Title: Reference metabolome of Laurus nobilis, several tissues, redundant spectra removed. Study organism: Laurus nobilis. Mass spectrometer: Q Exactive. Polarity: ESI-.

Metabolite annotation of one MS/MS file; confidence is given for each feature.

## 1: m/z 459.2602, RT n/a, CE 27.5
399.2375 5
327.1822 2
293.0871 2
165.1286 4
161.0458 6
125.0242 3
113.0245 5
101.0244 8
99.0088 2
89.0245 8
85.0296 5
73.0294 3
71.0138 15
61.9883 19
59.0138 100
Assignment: Composition C23H39O9-; not identified further. Confidence 0.93.
Peak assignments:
59.0138: C2H3O2-
71.0138: C3H3O2-
85.0296: C4H5O2-
89.0245: C3H5O3-
101.0244: C4H5O3-
113.0245: C5H5O3-
161.0458: C6H9O5-
165.1286: C11H17O-

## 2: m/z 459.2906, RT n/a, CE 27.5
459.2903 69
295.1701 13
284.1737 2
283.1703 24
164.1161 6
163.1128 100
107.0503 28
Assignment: Likely formula C31H40O3 ([M-H]-, ion C31H39O3-). Likely class: Benzene and substituted derivatives. Confidence 1.00.
Peak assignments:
107.0503: C7H7O-
163.1128: C11H15O-
283.1703: C19H23O2-
295.1701: C20H23O2-
459.2903: C31H39O3- (precursor)
Possible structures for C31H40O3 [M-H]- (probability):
Cc1cc(Cc2cc(C)cc(C(C)(C)C)c2O)c(O)c(Cc2cc(C)cc(C(C)(C)C)c2O)c1, p=0.48
CCCCc1cc(C)cc(Cc2cc(C)cc(Cc3cc(C)cc(CCCC)c3O)c2O)c1O, p=0.05
not listed, p=0.47

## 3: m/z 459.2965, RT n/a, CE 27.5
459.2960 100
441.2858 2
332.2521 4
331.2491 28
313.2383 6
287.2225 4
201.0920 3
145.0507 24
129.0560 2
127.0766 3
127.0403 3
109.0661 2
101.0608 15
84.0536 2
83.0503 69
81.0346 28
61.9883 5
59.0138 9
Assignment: Likely formula C24H44O8 ([M-H]-, ion C24H43O8-). Likely class: Fatty Acyls. Confidence 0.99.
Peak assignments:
59.0138: C2H3O2-
81.0346: C5H5O-
83.0503: C5H7O-
101.0608: C5H9O2-
127.0403: C6H7O3-
127.0766: C7H11O2-
145.0507: C6H9O4-
287.2225: C16H31O4-
313.2383: C18H33O4-
331.2491: C18H35O5-
459.2960: C24H43O8- (precursor)

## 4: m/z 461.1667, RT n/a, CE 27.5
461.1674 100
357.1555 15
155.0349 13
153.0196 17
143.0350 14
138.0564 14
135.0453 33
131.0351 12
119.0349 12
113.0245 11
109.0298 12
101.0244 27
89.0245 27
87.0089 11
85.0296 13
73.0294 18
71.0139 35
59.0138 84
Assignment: [M-H]- of C20H30O12. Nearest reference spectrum Forsythoside E, C(COC1OC(COC2OC(C)C(O)C(O)C2O)C(O)C(O)C1O)c1ccc(O)c(O)c1; the fit is partial, so an isomer is as likely. Class: Organic oxygen compounds > Organooxygen compounds.
Peak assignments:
59.0138: C2H3O2-
71.0139: C3H3O2-
73.0294: C3H5O2-
85.0296: C4H5O2-
87.0089: C3H3O3-
89.0245: C3H5O3-
101.0244: C4H5O3-
113.0245: C5H5O3-
119.0349: C4H7O4-
131.0351: C5H7O4-
135.0453: C8H7O2-
143.0350: C6H7O4-
461.1674: C20H29O12- (precursor)

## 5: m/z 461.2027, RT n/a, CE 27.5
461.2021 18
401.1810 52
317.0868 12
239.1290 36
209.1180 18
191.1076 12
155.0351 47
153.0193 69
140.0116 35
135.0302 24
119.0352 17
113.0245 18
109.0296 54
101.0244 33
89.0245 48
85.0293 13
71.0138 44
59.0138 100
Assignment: Best ion formula, uncertain: C21H33O11-. Confidence 0.87.
Peak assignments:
59.0138: C2H3O2-
71.0138: C3H3O2-
85.0293: C4H5O2-
89.0245: C3H5O3-
101.0244: C4H5O3-
109.0296: C6H5O2-
113.0245: C5H5O3-
119.0352: C4H7O4-
135.0302: C4H7O5-
140.0116: C6H4O4-•
153.0193: C7H5O4-
155.0351: C7H7O4-
191.1076: C12H15O2-
209.1180: C12H17O3-
239.1290: C13H19O4-
461.2021: C21H33O11- (precursor)

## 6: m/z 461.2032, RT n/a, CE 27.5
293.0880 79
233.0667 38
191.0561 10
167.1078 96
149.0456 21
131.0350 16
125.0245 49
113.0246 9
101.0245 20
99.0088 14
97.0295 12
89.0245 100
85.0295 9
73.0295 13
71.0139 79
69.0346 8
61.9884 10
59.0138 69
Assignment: Composition C21H33O11-; not identified further. Confidence 1.00.
Peak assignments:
59.0138: C2H3O2-
69.0346: C4H5O-
71.0139: C3H3O2-
73.0295: C3H5O2-
85.0295: C4H5O2-
89.0245: C3H5O3-
97.0295: C5H5O2-
99.0088: C4H3O3-
101.0245: C4H5O3-
113.0246: C5H5O3-
125.0245: C6H5O3-
131.0350: C5H7O4-
149.0456: C5H9O5-
167.1078: C10H15O2-
191.0561: C7H11O6-
233.0667: C9H13O7-
293.0880: C11H17O9-

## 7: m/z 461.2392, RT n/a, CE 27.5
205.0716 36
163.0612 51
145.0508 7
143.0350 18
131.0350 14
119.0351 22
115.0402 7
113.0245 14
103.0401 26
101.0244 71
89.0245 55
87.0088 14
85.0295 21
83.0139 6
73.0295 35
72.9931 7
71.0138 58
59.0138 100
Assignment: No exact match. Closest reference: Geranyl 6-O-alpha-L-arabinofuranosyl-beta-D-glucopyranoside, CC(C)=CCCC(C)=CCOC1OC(COC2OC(CO)C(O)C2O)C(O)C(O)C1O ([M-H]- 447.2236), shifted by +14.0157 (+CH2). Ion C22H37O10-, neutral C22H38O10. Probably one more CH2 (methylated form or homolog); the site is not known. The scaffold is a hypothesis.
Peak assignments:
59.0138: C2H3O2-
71.0138: C3H3O2-
72.9931: C2HO3-
73.0295: C3H5O2-
83.0139: C4H3O2-
85.0295: C4H5O2-
87.0088: C3H3O3-
89.0245: C3H5O3-
101.0244: C4H5O3-
103.0401: C4H7O3-
113.0245: C5H5O3-
115.0402: C5H7O3-
119.0351: C4H7O4-
131.0350: C5H7O4-
143.0350: C6H7O4-
145.0508: C6H9O4-
163.0612: C6H11O5-
205.0716: C8H13O6-

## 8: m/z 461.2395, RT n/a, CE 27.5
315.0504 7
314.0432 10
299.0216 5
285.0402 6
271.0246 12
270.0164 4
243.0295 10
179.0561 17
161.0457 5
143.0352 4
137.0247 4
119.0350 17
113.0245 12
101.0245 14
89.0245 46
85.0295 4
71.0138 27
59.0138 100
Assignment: Composition C22H37O10-; not identified further. Confidence 0.97.
Peak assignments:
59.0138: C2H3O2-
71.0138: C3H3O2-
89.0245: C3H5O3-
101.0245: C4H5O3-
113.0245: C5H5O3-
119.0350: C4H7O4-
137.0247: C7H5O3-
143.0352: C6H7O4-
161.0457: C6H9O5-
179.0561: C6H11O6-

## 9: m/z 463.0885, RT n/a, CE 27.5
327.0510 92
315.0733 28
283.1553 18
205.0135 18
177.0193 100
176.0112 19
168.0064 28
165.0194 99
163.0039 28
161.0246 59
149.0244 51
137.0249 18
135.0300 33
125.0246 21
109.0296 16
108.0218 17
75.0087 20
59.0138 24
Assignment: Likely formula C21H20O12 ([M-H]-, ion C21H19O12-). Confidence 0.97.
Peak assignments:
59.0138: C2H3O2-
75.0087: C2H3O3-
108.0218: C6H4O2-•
109.0296: C6H5O2-
125.0246: C6H5O3-
135.0300: C4H7O5-
137.0249: C7H5O3-
149.0244: C8H5O3-
161.0246: C9H5O3-
165.0194: C8H5O4-
168.0064: C7H4O5-•
177.0193: C9H5O4-
315.0733: C13H15O9-
327.0510: C17H11O7-

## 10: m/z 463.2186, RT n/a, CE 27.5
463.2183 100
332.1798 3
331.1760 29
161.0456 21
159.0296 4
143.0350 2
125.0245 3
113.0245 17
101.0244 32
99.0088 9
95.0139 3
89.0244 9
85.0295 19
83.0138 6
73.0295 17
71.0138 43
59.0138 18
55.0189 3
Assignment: Likely formula C21H36O11 ([M-H]-, ion C21H35O11-). Likely class: Prenol lipids. Confidence 0.97.
Peak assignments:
55.0189: C3H3O-
59.0138: C2H3O2-
71.0138: C3H3O2-
73.0295: C3H5O2-
83.0138: C4H3O2-
85.0295: C4H5O2-
89.0244: C3H5O3-
95.0139: C5H3O2-
99.0088: C4H3O3-
101.0244: C4H5O3-
113.0245: C5H5O3-
125.0245: C6H5O3-
143.0350: C6H7O4-
159.0296: C6H7O5-
161.0456: C6H9O5-
463.2183: C21H35O11- (precursor)

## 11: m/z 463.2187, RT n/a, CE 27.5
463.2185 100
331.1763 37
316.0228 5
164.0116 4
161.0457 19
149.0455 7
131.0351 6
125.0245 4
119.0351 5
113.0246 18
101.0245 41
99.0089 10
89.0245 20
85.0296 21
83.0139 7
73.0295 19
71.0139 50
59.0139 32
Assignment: Likely formula C21H36O11 ([M-H]-, ion C21H35O11-). Likely class: Prenol lipids. Confidence 0.97.
Peak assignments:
59.0139: C2H3O2-
71.0139: C3H3O2-
73.0295: C3H5O2-
83.0139: C4H3O2-
85.0296: C4H5O2-
89.0245: C3H5O3-
99.0089: C4H3O3-
101.0245: C4H5O3-
113.0246: C5H5O3-
119.0351: C4H7O4-
125.0245: C6H5O3-
131.0351: C5H7O4-
149.0455: C5H9O5-
161.0457: C6H9O5-
331.1763: C16H27O7-
463.2185: C21H35O11- (precursor)

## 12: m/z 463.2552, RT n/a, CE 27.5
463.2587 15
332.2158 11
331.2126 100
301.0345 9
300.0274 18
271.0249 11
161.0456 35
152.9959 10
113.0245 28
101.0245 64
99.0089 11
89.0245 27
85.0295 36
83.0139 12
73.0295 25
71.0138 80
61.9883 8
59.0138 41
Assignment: Composition C22H39O10-; not identified further. Confidence 0.93.
Peak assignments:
59.0138: C2H3O2-
71.0138: C3H3O2-
73.0295: C3H5O2-
83.0139: C4H3O2-
85.0295: C4H5O2-
89.0245: C3H5O3-
99.0089: C4H3O3-
101.0245: C4H5O3-
113.0245: C5H5O3-
161.0456: C6H9O5-
331.2126: C17H31O6-
463.2587: C22H39O10- (precursor)

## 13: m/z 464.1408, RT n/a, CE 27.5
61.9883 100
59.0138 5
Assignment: Precursor ion composition C18H26NO13-; no structure assigned.
Peak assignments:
59.0138: C2H3O2-

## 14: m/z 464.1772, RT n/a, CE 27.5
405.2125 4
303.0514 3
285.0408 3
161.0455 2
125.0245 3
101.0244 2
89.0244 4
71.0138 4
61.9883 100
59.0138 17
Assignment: Not annotated.

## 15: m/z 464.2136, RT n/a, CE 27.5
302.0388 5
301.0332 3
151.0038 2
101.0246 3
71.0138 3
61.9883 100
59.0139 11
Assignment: The ion is best explained as C20H34NO11-.
Peak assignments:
59.0139: C2H3O2-

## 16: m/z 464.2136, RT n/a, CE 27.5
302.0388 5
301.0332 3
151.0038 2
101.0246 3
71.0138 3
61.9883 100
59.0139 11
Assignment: Formula only (level 4): ion C20H34NO11-; adduct uncertain.
Peak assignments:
59.0139: C2H3O2-

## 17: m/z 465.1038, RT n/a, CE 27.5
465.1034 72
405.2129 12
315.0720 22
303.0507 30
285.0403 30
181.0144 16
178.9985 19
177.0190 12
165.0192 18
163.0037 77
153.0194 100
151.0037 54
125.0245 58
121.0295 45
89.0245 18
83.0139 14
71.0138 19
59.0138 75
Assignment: Composition C21H21O12-; not identified further. Confidence 0.99.
Peak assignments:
59.0138: C2H3O2-
71.0138: C3H3O2-
83.0139: C4H3O2-
89.0245: C3H5O3-
121.0295: C7H5O2-
125.0245: C6H5O3-
153.0194: C7H5O4-
165.0192: C8H5O4-
177.0190: C9H5O4-
181.0144: C8H5O5-
285.0403: C15H9O6-
315.0720: C13H15O9-
465.1034: C21H21O12- (precursor)

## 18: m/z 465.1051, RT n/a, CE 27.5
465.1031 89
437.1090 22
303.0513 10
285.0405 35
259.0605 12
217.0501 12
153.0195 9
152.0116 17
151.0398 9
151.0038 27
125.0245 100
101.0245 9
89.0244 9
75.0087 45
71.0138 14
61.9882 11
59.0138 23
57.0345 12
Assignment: Composition C21H21O12-; not identified further. Likely class: Flavonoids. Confidence 1.00.
Peak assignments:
57.0345: C3H5O-
59.0138: C2H3O2-
71.0138: C3H3O2-
75.0087: C2H3O3-
89.0244: C3H5O3-
101.0245: C4H5O3-
125.0245: C6H5O3-
151.0398: C8H7O3-
152.0116: C7H4O4-•
153.0195: C7H5O4-
285.0405: C15H9O6-
303.0513: C15H11O7-
437.1090: C20H21O11-
465.1031: C21H21O12- (precursor)

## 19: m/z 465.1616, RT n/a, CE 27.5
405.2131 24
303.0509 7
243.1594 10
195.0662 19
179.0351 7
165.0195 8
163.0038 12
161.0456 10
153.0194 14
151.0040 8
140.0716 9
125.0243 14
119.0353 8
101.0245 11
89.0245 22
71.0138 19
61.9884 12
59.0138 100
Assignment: Composition C19H29O13-; not identified further. Confidence 0.97.
Peak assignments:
59.0138: C2H3O2-
71.0138: C3H3O2-
89.0245: C3H5O3-
101.0245: C4H5O3-
119.0353: C4H7O4-
125.0243: C6H5O3-
153.0194: C7H5O4-
161.0456: C6H9O5-
165.0195: C8H5O4-
179.0351: C9H7O4-
195.0662: C10H11O4-

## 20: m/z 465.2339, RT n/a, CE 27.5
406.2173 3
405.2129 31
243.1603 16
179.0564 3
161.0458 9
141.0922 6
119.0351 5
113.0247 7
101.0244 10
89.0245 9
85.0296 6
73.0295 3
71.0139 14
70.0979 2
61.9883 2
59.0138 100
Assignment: Composition C21H37O11-; not identified further. Confidence 0.99.
Peak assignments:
59.0138: C2H3O2-
71.0139: C3H3O2-
85.0296: C4H5O2-
89.0245: C3H5O3-
101.0244: C4H5O3-
113.0247: C5H5O3-
119.0351: C4H7O4-
141.0922: C8H13O2-
161.0458: C6H9O5-
243.1603: C13H23O4-
405.2129: C19H33O9-
